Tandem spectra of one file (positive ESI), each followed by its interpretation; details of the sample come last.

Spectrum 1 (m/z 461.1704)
strong (>30%): 56.0497 [C3H6N+] 84.0444 [C4H6NO+] 90.0549 [C3H8NO2+] 102.0549 [C4H8NO2+] 167.0815 [C8H11N2O2+] 201.0870 [C8H13N2O4+] 219.0975 [C8H15N2O5+] 372.1217 [C15H22N3O6S+ (C3H7NO2 lost)] 461.1697 [precursor]
medium (5-30%): 243.0800
Call: Ion C18H29N4O8S+, likely [M+H]+ of C18H28N4O8S; structure open. Class: Polypeptides. It comes off at 3.0 min.
Possible structures (probability): CSCCC(NC(=O)C1CCC(=O)N1)C(=O)NC(CCC(=O)O)C(=O)NC(C)C(=O)O as [M+H]+ (in silico): 0.17; CSCCC(NC(=O)C(N)CCC(=O)O)C(=O)NC(CCC(=O)O)C(=O)NC(C)C(=O)O as [M+H-H2O]+ (in silico): 0.03; not listed: 0.80

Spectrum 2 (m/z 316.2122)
strong (>30%): 102.0913 [C5H12NO+] 316.2116 [precursor]
medium (5-30%): 62.0602 [C2H8NO+] 70.0651 [C4H8N+] 81.0698 [C6H9+] 84.0807 [C5H10N+] 86.0963 [C5H12N+] 116.0706 [C5H10NO2+] 123.1168 [C9H15+ (C7H15NO5 lost)]
weak (<5%): 173.1285
Call: Ion C16H30NO5+, likely [M+H]+ of C16H29NO5; structure open. Class: Fatty Acyls. It comes off at 3.0 min.
Possible structures for C16H29NO5 [M+H]+ (probability): COC(=O)CCC(=O)OCCN1C(C)(C)CC(O)CC1(C)C: 0.10; CC1(C)CC(OC(=O)CCCC(=O)O)CC(C)(C)N1CCO (in silico): 0.04; COC(=O)CCC(=O)OC1CC(C)(C)N(CCO)C(C)(C)C1 (in silico): 0.04; not listed: 0.82

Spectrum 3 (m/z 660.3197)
strong (>30%): 72.0808 [C4H10N+] 660.3190 [precursor]
medium (5-30%): 70.0288 [C3H4NO+] 84.0443 [C4H6NO+] 86.0964 [C5H12N+] 129.0657 [C5H9N2O2+] 130.0501 [C5H8NO3+] 133.0606 [C4H9N2O3+] 241.0810 [C10H13N2O5+] 244.0925 [C9H14N3O5+]
Call: Composition C27H46N7O12+; not identified further. It comes off at 3.0 min.

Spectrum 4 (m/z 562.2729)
strong (>30%): 72.0808 [C4H10N+] 86.0964 [C5H12N+] 562.2694 [precursor]
medium (5-30%): 70.0651 [C4H8N+] 74.0600 [C3H8NO+] 142.1227 [C8H16NO+] 173.1284 [C8H17N2O2+] 187.1439 [C9H19N2O2+] 197.1283 [C10H17N2O2+] 249.0712 [C8H13N2O7+]
Call: Ion C23H40N5O11+, likely [M+H]+ of C23H39N5O11; structure open. Class: Carboxylic acids and derivatives. It comes off at 3.1 min.
Possible structures for C23H39N5O11 [M+H]+ (probability): CCC(C)C(N)C(=O)NC(C(=O)NC(C(=O)NC(CC(=O)O)C(=O)NC(CC(=O)O)C(=O)O)C(C)C)C(C)O (in silico): 0.17; not listed: 0.83

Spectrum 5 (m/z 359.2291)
strong (>30%): 72.0807 [C4H10N+] 86.0963 [C5H12N+] 359.2292 [precursor]
medium (5-30%): 69.0699 [C5H9+] 70.0651 [C4H8N+] 129.1021 [C6H13N2O+] 157.0971 [C7H13N2O2+] 171.1127 [C8H15N2O2+ (C8H16N2O3 lost)] 189.1233 [C8H17N2O3+ (C8H14N2O2 lost)] 270.1811 [C13H24N3O3+ (C3H7NO2 lost)]
Call: Ion C16H31N4O5+, likely [M+H]+ of C16H30N4O5; structure open. Class: Polypeptides. It comes off at 3.1 min.
Possible structures for C16H30N4O5 [M+H]+ (probability): CCC(C)C(N)C(=O)NCC(=O)NC(C(=O)NC(C)C(=O)O)C(C)C (in silico): 0.15; CC(C)CC(N)C(=O)NCC(=O)NC(C(=O)NC(C)C(=O)O)C(C)C (in silico): 0.03; not listed: 0.82

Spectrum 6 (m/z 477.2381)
strong (>30%): 69.0335 [C4H5O+] 70.0651 [C4H8N+] 151.0627 [C8H9NO2+•] 229.1543 [C11H21N2O3+] 477.2371 [precursor]
medium (5-30%): 74.0600 [C3H8NO+] 150.0549 [C8H8NO2+] 157.0970 [C7H13N2O2+] 214.0530 [C9H12NO3S+] 249.0899
Call: Composition C20H37N4O7S+; not identified further. Class: Polypeptides. It comes off at 3.1 min.

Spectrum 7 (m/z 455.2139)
strong (>30%): 70.0651 [C4H8N+] 215.1389 [C10H19N2O3+]
medium (5-30%): 84.0443 [C4H6NO+] 455.2127 [precursor]
Call: Composition C20H31N4O8+; not identified further. It comes off at 3.1 min.

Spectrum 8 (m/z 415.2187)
strong (>30%): 70.0651 [C4H8N+] 229.1544 [C11H21N2O3+ (C7H10N2O4 lost)]
medium (5-30%): 102.0548 [C4H8NO2+] 141.0657 [C6H9N2O2+] 415.2133
weak (<5%): 84.0445 [C4H6NO+] 159.0766 [C6H11N2O3+]
Call: Ion C18H31N4O7+, likely [M+H]+ of C18H30N4O7; structure open. Class: Polypeptides. It comes off at 3.1 min.
Possible structures for C18H30N4O7 [M+H]+ (probability): CCC(C)C(NC(=O)C1CCCN1C(=O)CNC(=O)C(N)CCC(=O)O)C(=O)O (in silico): 0.06; CC(C)CC(NC(=O)C1CCCN1C(=O)CNC(=O)C(N)CCC(=O)O)C(=O)O (in silico): 0.04; not listed: 0.90

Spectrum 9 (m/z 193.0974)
strong (>30%): 69.0336 [C4H5O+ (C6H8N2O lost)] 125.0709 [C6H9N2O+ (C4H4O lost)]
medium (5-30%): 97.0397 [C4H5N2O+ (C6H8O lost)] 193.0972 [precursor]
Call: Ion C10H13N2O2+, likely [M+H]+ of C10H12N2O2; structure open. It comes off at 3.2 min.
Possible structures for C10H12N2O2 [M+H]+ (probability): Azetidomonamide B, CC=CC(=O)NC1=CC(=O)C2CCN12: 0.13; not listed: 0.87

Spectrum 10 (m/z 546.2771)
strong (>30%): 86.0964 [C5H12N+] 546.2796 [precursor]
medium (5-30%): 70.0652 [C4H8N+] 72.0807 [C4H10N+] 102.0549 [C4H8NO2+] 141.0655 [C6H9N2O2+] 159.0764 [C6H11N2O3+] 187.0714 [C7H11N2O4+] 247.1289 [C10H19N2O5+] 399.2240 [C18H31N4O6+ (C5H9NO4 lost)]
Call: Ion C23H40N5O10+, likely [M+H]+ of C23H39N5O10; structure open. Class: Carboxylic acids and derivatives. It comes off at 3.2 min.
Possible structures for C23H39N5O10 [M+H]+ (probability): CCC(C)C(NC(=O)C(CCC(=O)O)NC(=O)CN)C(=O)NC(C(=O)NC(CCC(=O)O)C(=O)O)C(C)C (in silico): 0.13; not listed: 0.87

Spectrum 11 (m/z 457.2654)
strong (>30%): 70.0652 [C4H8N+]
medium (5-30%): 71.0685 72.0808 [C4H10N+] 84.0444 [C4H6NO+] 86.0964 [C5H12N+] 215.1388 [C10H19N2O3+] 216.1423 217.1442 245.1129 [C10H17N2O5+] 457.2680 [precursor]
Call: Composition C21H37N4O7+; not identified further. Class: Polypeptides. It comes off at 3.2 min.

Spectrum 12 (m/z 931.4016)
strong (>30%): 477.1950 931.4014 [precursor]
medium (5-30%): 70.0652 [C4H8N+] 138.0527 235.0693 237.1207 263.0647 378.1264
weak (<5%): 281.0743 477.1272
Call: Composition C40H60N8NaO16+; not identified further. Class: Polypeptides. It comes off at 3.2 min.

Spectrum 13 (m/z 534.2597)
strong (>30%): 56.0498 [C3H6N+] 70.0652 [C4H8N+] 534.2590 [precursor]
medium (5-30%): 84.0806 [C5H10N+] 120.0479 [C4H10NOS+] 141.0657 [C6H9N2O2+] 229.1547 [C11H21N2O3+] 306.1114 [C11H20N3O5S+]
weak (<5%): 86.0966 [C5H12N+] 159.0762 [C6H11N2O3+]
Call: Ion C22H40N5O8S+, likely [M+H]+ of C22H39N5O8S; structure open. Class: Polypeptides. It comes off at 3.2 min.

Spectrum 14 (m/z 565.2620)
strong (>30%): 70.0652 [C4H8N+] 217.1187 565.2622 [precursor]
medium (5-30%): 87.0554 [C3H7N2O+] 110.0711 [C5H8N3+] 120.0808 [C8H10N+] 162.0910 [C10H12NO+] 207.1128 [C11H15N2O2+] 329.3233 349.1476
Call: Ion C25H37N6O9+, likely [M+H]+ of C25H36N6O9; structure open. Class: Polypeptides. It comes off at 3.2 min.
Possible structures for C25H36N6O9 [M+H]+ (probability): CC(O)C(NC(=O)C1CCCN1C(=O)C(CC(N)=O)NC(=O)C(Cc1ccccc1)NC(=O)C(N)CO)C(=O)O (in silico): 0.19; not listed: 0.81

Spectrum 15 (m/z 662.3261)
strong (>30%): 70.0652 [C4H8N+] 221.1031 [C10H13N4O2+] 249.0977 306.1192 662.3252 [precursor]
medium (5-30%): 110.0712 [C5H8N3+] 130.0500 [C5H8NO3+] 147.0765 [C5H11N2O3+] 176.0815 [C9H10N3O+] 244.1287 [C10H18N3O4+]
Call: Ion C29H44N9O9+, likely [M+H]+ of C29H43N9O9; structure open. Class: Polypeptides. It comes off at 3.2 min.
Possible structures for C29H43N9O9 [M+H]+ (probability): CCC(C)C(NC(=O)CNC(=O)C(Cc1cnc[nH]1)NC(=O)C1CCC(=O)N1)C(=O)N1CCCC1C(=O)NC(CCC(N)=O)C(=O)O (in silico): 0.08; CC(C)CC(NC(=O)CNC(=O)C(Cc1cnc[nH]1)NC(=O)C1CCC(=O)N1)C(=O)N1CCCC1C(=O)NC(CCC(N)=O)C(=O)O (in silico): 0.03; not listed: 0.89

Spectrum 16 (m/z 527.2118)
strong (>30%): 72.0808 [C4H10N+] 201.1234 [C9H17N2O3+] 527.2109 [precursor]
medium (5-30%): 70.0652 [C4H8N+] 84.0444 [C4H6NO+] 86.0964 [C5H12N+] 102.0549 [C4H8NO2+] 183.1129 [C9H15N2O2+] 266.1497 [C13H20N3O3+] 312.1552 [C14H22N3O5+]
Call: Ion C19H36N4O11P+, likely [M+H]+ of C19H35N4O11P; structure open. It comes off at 3.3 min.

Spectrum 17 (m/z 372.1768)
strong (>30%): 84.0444 [C4H6NO+] 86.0964 [C5H12N+] 102.0550 [C4H8NO2+] 148.0604 [C5H10NO4+] 197.1285 [C10H17N2O2+ (C6H9NO5 lost)]
medium (5-30%): 70.0652 [C4H8N+] 130.0499 [C5H8NO3+] 225.1233 [C11H17N2O3+ (C5H9NO4 lost)] 354.1659 [C16H24N3O6+ (H2O lost)] 372.1753 [precursor]
Call: Ion C16H26N3O7+, likely [M+H]+ of C16H25N3O7; structure open. Class: Polypeptides. It comes off at 3.3 min.
Possible structures (probability): CC(C)CC(NC(=O)C1CCC(=O)N1)C(=O)NC(CCC(=O)O)C(=O)O as [M+H]+ (in silico): 0.15; Glu-Leu-Glu, CC(C)CC(NC(=O)C(N)CCC(=O)O)C(=O)NC(CCC(=O)O)C(=O)O as [M+H-H2O]+: 0.10; not listed: 0.75

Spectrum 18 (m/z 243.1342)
strong (>30%): 84.0444 [C4H6NO+ (C7H13NO3 lost)] 86.0964 [C5H12N+ (C6H7NO4 lost)] 197.1284 [C10H17N2O2+ (CH2O2 lost)] 225.1232 [C11H17N2O3+ (H2O lost)]
medium (5-30%): 129.0658 [C5H9N2O2+ (C6H10O2 lost)] 141.0658 [C6H9N2O2+ (C5H10O2 lost)] 243.1338 [precursor]
Call: Composition C11H19N2O4+; not identified further. Class: Carboxylic acids and derivatives. Possibly formed in the source. It comes off at 3.3 min.

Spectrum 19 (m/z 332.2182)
strong (>30%): 86.0964 [C5H12N+] 187.1440 [C9H19N2O2+ (C6H11NO3 lost)] 215.1389 [C10H19N2O3+ (C5H11NO2 lost)]
medium (5-30%): 70.0652 [C4H8N+] 72.0808 [C4H10N+] 74.0600 [C3H8NO+] 84.0444 [C4H6NO+] 101.0709 [C4H9N2O+] 142.1225 [C8H16NO+ (C7H14N2O4 lost)] 332.2185 [precursor]
Call: Ion C15H30N3O5+, likely [M+H]+ of C15H29N3O5; structure open. Class: Carboxylic acids and derivatives. It comes off at 3.3 min.
Possible structures for C15H29N3O5 [M+H]+ (probability): Thr-Leu-Val, CC(C)CC(NC(=O)C(N)C(C)O)C(=O)NC(C(=O)O)C(C)C: 0.16; Thr-Ile-Val, CCC(C)C(NC(=O)C(N)C(C)O)C(=O)NC(C(=O)O)C(C)C: 0.11; not listed: 0.73

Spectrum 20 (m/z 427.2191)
strong (>30%): 70.0652 [C4H8N+] 215.1389 [C10H19N2O3+]
medium (5-30%): 140.0705 [C7H10NO2+] 427.2180 [precursor]
weak (<5%): 74.0600 [C3H8NO+] 84.0443 [C4H6NO+]
Call: Ion C19H31N4O7+, likely [M+H]+ of C19H30N4O7; structure open. It comes off at 3.3 min.

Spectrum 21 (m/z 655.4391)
strong (>30%): 72.0807 [C4H10N+] 86.0964 [C5H12N+] 116.0706 [C5H10NO2+] 185.1648 [C10H21N2O+] 328.2225 [C16H30N3O4+]
medium (5-30%): 70.0651 [C4H8N+] 213.1595 [C11H21N2O2+]
Call: Composition C32H59N6O8+; not identified further. Class: Carboxylic acids and derivatives. It comes off at 3.3 min.

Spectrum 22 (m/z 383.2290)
strong (>30%): 70.0652 [C4H8N+] 383.2287 [precursor]
medium (5-30%): 56.0498 [C3H6N+] 84.0443 [C4H6NO+] 84.0808 [C5H10N+] 127.0865 [C6H11N2O+] 155.0814 [C7H11N2O2+] 167.0812 [C8H11N2O2+] 229.1544 [C11H21N2O3+ (C7H10N2O2 lost)] 244.1653 [C11H22N3O3+ (C7H9NO2 lost)]
Call: Ion C18H31N4O5+, likely [M+H]+ of C18H30N4O5; structure open. Class: Polypeptides. It comes off at 3.3 min.
Possible structures for C18H30N4O5 [M+H]+ (probability): CC(C)CC(NC(=O)C1CCCN1C(=O)C1CCCN1C(=O)CN)C(=O)O (in silico): 0.10; CCC(C)C(NC(=O)C1CCCN1C(=O)C1CCCN1C(=O)CN)C(=O)O (in silico): 0.06; not listed: 0.84

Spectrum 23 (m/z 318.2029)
strong (>30%): 70.0652 [C4H8N+] 86.0964 [C5H12N+] 173.1284 [C8H17N2O2+ (C6H11NO3 lost)] 201.1232 [C9H17N2O3+ (C5H11NO2 lost)]
medium (5-30%): 60.0446 [C2H6NO+] 72.0808 [C4H10N+] 84.0444 [C4H6NO+] 102.0550 [C4H8NO2+] 128.1070 [C7H14NO+ (C7H14N2O4 lost)] 148.0604 [C5H10NO4+ (C9H18N2O lost)]
Call: Ion C14H28N3O5+, likely [M+H]+ of C14H27N3O5; structure open. Class: Carboxylic acids and derivatives. It comes off at 3.3 min.
Possible structures for C14H27N3O5 [M+H]+ (probability): Ser-Ile-Val, CCC(C)C(NC(=O)C(N)CO)C(=O)NC(C(=O)O)C(C)C: 0.35; Ser-Leu-Val, CC(C)CC(NC(=O)C(N)CO)C(=O)NC(C(=O)O)C(C)C: 0.11; not listed: 0.54

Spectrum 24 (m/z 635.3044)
strong (>30%): 70.0651 [C4H8N+] 136.0757 [C8H10NO+] 181.0971 [C9H13N2O2+] 635.3016 [precursor]
medium (5-30%): 84.0444 [C4H6NO+] 118.0862 [C5H12NO2+] 119.0492 [C8H7O+] 215.1385 [C10H19N2O3+] 244.1293 [C10H18N3O4+] 421.1710 [C19H25N4O7+]
Call: Ion C29H43N6O10+, likely [M+H]+ of C29H42N6O10; structure open. Class: Carboxylic acids and derivatives. It comes off at 3.3 min.
Possible structures for C29H42N6O10 [M+H]+ (probability): CC(C)C(NC(=O)C1CCCN1C(=O)C(CCC(=O)O)NC(=O)C(CCC(N)=O)NC(=O)C(N)Cc1ccc(O)cc1)C(=O)O (in silico): 0.23; not listed: 0.77

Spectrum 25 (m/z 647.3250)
strong (>30%): 70.0651 [C4H8N+] 86.0964 [C5H12N+] 181.0972 [C9H13N2O2+] 647.3232 [precursor]
medium (5-30%): 116.0704 [C5H10NO2+] 171.1126 [C8H15N2O2+] 187.1441 [C9H19N2O2+] 199.1075 [C9H15N2O3+] 459.2465 500.2726
Call: Ion C27H47N6O12+, likely [M+H]+ of C27H46N6O12; structure open. Class: Polypeptides. It comes off at 3.3 min.

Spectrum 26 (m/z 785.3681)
strong (>30%): 70.0652 [C4H8N+] 785.3672 [precursor]
medium (5-30%): 86.0964 [C5H12N+] 98.0600 [C5H8NO+] 102.0551 [C4H8NO2+] 126.0551 [C6H8NO2+] 195.1131 [C10H15N2O2+] 199.1078 [C9H15N2O3+] 227.1026 [C10H15N2O4+] 324.1551 [C15H22N3O5+]
Call: Ion C33H53N8O14+, likely [M+H]+ of C33H52N8O14; structure open. Class: Polypeptides. It comes off at 3.4 min.
Possible structures for C33H52N8O14 [M+H]+ (probability): CC(C)CC(NC(=O)C(CCC(=O)O)NC(=O)C1CCCN1C(=O)C1CCCN1C(=O)C(CO)NC(=O)C(N)CCC(=O)O)C(=O)NC(CC(N)=O)C(=O)O (in silico): 0.10; CCC(C)C(NC(=O)C(CCC(=O)O)NC(=O)C1CCCN1C(=O)C1CCCN1C(=O)C(CO)NC(=O)C(N)CCC(=O)O)C(=O)NC(CC(N)=O)C(=O)O (in silico): 0.04; not listed: 0.86

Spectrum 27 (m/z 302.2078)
strong (>30%): 70.0652 [C4H8N+] 86.0964 [C5H12N+] 157.1336 [C8H17N2O+ (C6H11NO3 lost)] 185.1285 [C9H17N2O2+ (C5H11NO2 lost)]
medium (5-30%): 72.0808 [C4H10N+] 84.0444 [C4H6NO+] 116.0706 [C5H10NO2+ (C9H18N2O2 lost)] 130.0650 [C9H8N+ (C5H20N2O4 lost)] 136.0756 [C8H10NO+ (C6H18N2O3 lost)] 261.1235
Call: Ion C14H28N3O4+, likely [M+H]+ of C14H27N3O4; structure open. It comes off at 3.4 min.

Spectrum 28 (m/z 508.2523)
strong (>30%): 110.0713 [C5H8N3+] 508.2508 [precursor]
medium (5-30%): 70.0652 [C4H8N+] 86.0964 [C5H12N+] 227.1137 [C9H15N4O3+]
Call: Ion C22H34N7O7+, likely [M+H]+ of C22H33N7O7; structure open. It comes off at 3.5 min.
Possible structures for C22H33N7O7 [M+H]+ (probability): CCC(C)C(NC(=O)CNC(=O)C1CCC(=O)N1)C(=O)NC(Cc1cnc[nH]1)C(=O)NC(C)C(=O)O (in silico): 0.18; not listed: 0.82

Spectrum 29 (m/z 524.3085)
strong (>30%): 70.0652 [C4H8N+] 217.1182 [C9H17N2O4+] 524.3094 [precursor]
medium (5-30%): 98.0601 [C5H8NO+] 126.0550 [C6H8NO2+] 183.1491 [C10H19N2O+] 314.1707 [C14H24N3O5+]
weak (<5%): 86.0964 [C5H12N+] 211.1442 [C11H19N2O2+]
Call: Ion C25H42N5O7+, likely [M+H]+ of C25H41N5O7; structure open. Class: Polypeptides. It comes off at 3.5 min.
Possible structures for C25H41N5O7 [M+H]+ (probability): CCC(C)C(NC(=O)C1CCCN1)C(=O)N1CCCC1C(=O)N1CCCC1C(=O)NC(C(=O)O)C(C)O (in silico): 0.13; not listed: 0.87

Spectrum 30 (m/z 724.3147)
strong (>30%): 70.0652 [C4H8N+] 120.0808 [C8H10N+] 724.3143 [precursor]
medium (5-30%): 74.0600 [C3H8NO+] 157.0972 [C7H13N2O2+] 167.0815 [C8H11N2O2+] 171.0764 [C7H11N2O3+] 185.0920 [C8H13N2O3+] 207.1128 [C11H15N2O2+] 217.0816 [C8H13N2O5+]
Call: Ion C31H46N7O13+, likely [M+H]+ of C31H45N7O13; structure open. Class: Polypeptides. It comes off at 3.6 min.
Possible structures for C31H45N7O13 [M+H]+ (probability): CC(NC(=O)C(CC(=O)O)NC(=O)C(N)C(C)O)C(=O)N1CCCC1C(=O)NC(CO)C(=O)NC(Cc1ccccc1)C(=O)NC(CO)C(=O)O (in silico): 0.20; not listed: 0.80

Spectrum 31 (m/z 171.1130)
strong (>30%): 72.0808 [C4H10N+ (C4H5NO2 lost)] 86.0964 [C5H12N+ (C3H3NO2 lost)]
medium (5-30%): 55.0545 [C4H7+ (C4H8N2O2 lost)] 72.0444 [C3H6NO+ (C5H9NO lost)] 83.0855 [C6H11+ (C2H4N2O2 lost)] 89.0710 [C3H9N2O+ (C5H6O lost)] 143.1178 [C7H15N2O+ (CO lost)]
weak (<5%): 84.0442 [C4H6NO+ (C4H9NO lost)]
Call: Composition C8H15N2O2+; not identified further. It comes off at 3.6 min.

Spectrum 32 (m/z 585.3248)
strong (>30%): 70.0652 [C4H8N+] 86.0964 [C5H12N+] 344.1810 [C15H26N3O6+] 585.3232 [precursor]
medium (5-30%): 84.0444 [C4H6NO+] 131.1179 [C6H15N2O+] 199.1077 [C9H15N2O3+] 226.1183 [C10H16N3O3+] 227.1024 [C10H15N2O4+] 229.1178 [C10H17N2O4+]
Call: Ion C26H45N6O9+, likely [M+H]+ of C26H44N6O9; structure open. Class: Carboxylic acids and derivatives. It comes off at 3.7 min.
Possible structures for C26H44N6O9 [M+H]+ (probability): CC(C)CC(N)C(=O)NC(CCC(N)=O)C(=O)N1CCCC1C(=O)NC(CCC(=O)O)C(=O)NC(C(=O)O)C(C)C (in silico): 0.10; not listed: 0.90

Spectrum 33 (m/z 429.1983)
strong (>30%): 70.0651 [C4H8N+] 84.0443 [C4H6NO+] 86.0963 [C5H12N+] 88.0393 [C3H6NO2+] 197.1284 [C10H17N2O2+] 205.0817 [C7H13N2O5+] 340.1490 [C15H22N3O6+ (C3H7NO2 lost)] 429.1985 [precursor]
medium (5-30%): 90.0549 [C3H8NO2+] 124.0394 [C6H6NO2+]
Call: Ion C18H29N4O8+, likely [M+H]+ of C18H28N4O8; structure open. Class: Polypeptides. It comes off at 3.7 min.

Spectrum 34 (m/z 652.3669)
strong (>30%): 70.0651 [C4H8N+] 652.3661 [precursor]
medium (5-30%): 83.0604 [C4H7N2+] 86.0964 [C5H12N+] 180.1128 [C9H14N3O+] 181.0970 [C9H13N2O2+] 208.1080 [C10H14N3O2+] 217.1181 [C9H17N2O4+] 276.1705 [C15H22N3O2+] 314.1706 [C14H24N3O5+]
Call: Composition C30H50N7O9+; not identified further. It comes off at 3.7 min.

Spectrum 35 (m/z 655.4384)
strong (>30%): 70.0651 [C4H8N+] 229.1545 [C11H21N2O3+] 328.2225 [C16H30N3O4+]
medium (5-30%): 72.0807 [C4H10N+] 86.0965 [C5H12N+] 169.1334 [C9H17N2O+] 215.1387 [C10H19N2O3+]
weak (<5%): 197.1281 [C10H17N2O2+]
Call: Composition C32H59N6O8+; not identified further. It comes off at 3.8 min.

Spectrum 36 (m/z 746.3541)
strong (>30%): 70.0652 [C4H8N+] 746.3531 [precursor]
medium (5-30%): 84.0807 [C5H10N+] 129.1022 [C6H13N2O+] 147.1127 [C6H15N2O2+] 167.0814 [C8H11N2O2+] 195.0763 [C9H11N2O3+] 217.1334 [C13H17N2O+] 226.1549 [C11H20N3O2+] 244.1653 [C11H22N3O3+]
Call: Composition C35H52N7O9S+; not identified further. Class: Polypeptides. It comes off at 3.8 min.

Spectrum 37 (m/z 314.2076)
strong (>30%): 86.0964 [C5H12N+] 112.1121 [C7H14N+] 155.1178 [C8H15N2O+ (C7H13NO3 lost)] 197.1284 [C10H17N2O2+ (C5H11NO2 lost)] 201.1233 [C9H17N2O3+ (C6H11NO lost)] 314.2066 [precursor]
medium (5-30%): 56.0497 [C3H6N+] 70.0652 [C4H8N+] 98.0964 [C6H12N+] 169.1334 [C9H17N2O+ (C6H11NO3 lost)]
Call: Ion C15H28N3O4+, likely [M+H]+ of C15H27N3O4; structure open. Class: Carboxylic acids and derivatives. It comes off at 3.8 min.

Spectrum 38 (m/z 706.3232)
strong (>30%): 70.0652 [C4H8N+] 428.2132 [C18H30N5O7+] 706.3216 [precursor]
medium (5-30%): 98.0600 [C5H8NO+] 115.0867 [C5H11N2O+] 126.0550 [C6H8NO2+] 216.0977 [C8H14N3O4+] 226.1184 [C10H16N3O3+] 251.1210 [C13H19N2OS+] 331.1607 [C13H23N4O6+]
Call: Ion C32H48N7O9S+, likely [M+H]+ of C32H47N7O9S; structure open. Class: Polypeptides. It comes off at 3.8 min.
Possible structures for C32H47N7O9S [M+H]+ (probability): CSCCC(N)C(=O)NC(Cc1ccccc1)C(=O)N1CCCC1C(=O)N1CCCC1C(=O)NC(CCC(N)=O)C(=O)NC(CO)C(=O)O (in silico): 0.18; not listed: 0.82

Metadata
Source: Pseudomonas aeruginosa
Instrument: Q Exactive
Run details: material: culture; strain: isolate VVP10; medium: Lysogeny Broth (LB); health: cystic fibrosis clinical isolate; extract: ethyl acetate then methanol
Dataset: P aeruginosa specialized metabolome
Tags: cystic fibrosis, pseudomonas
Accession: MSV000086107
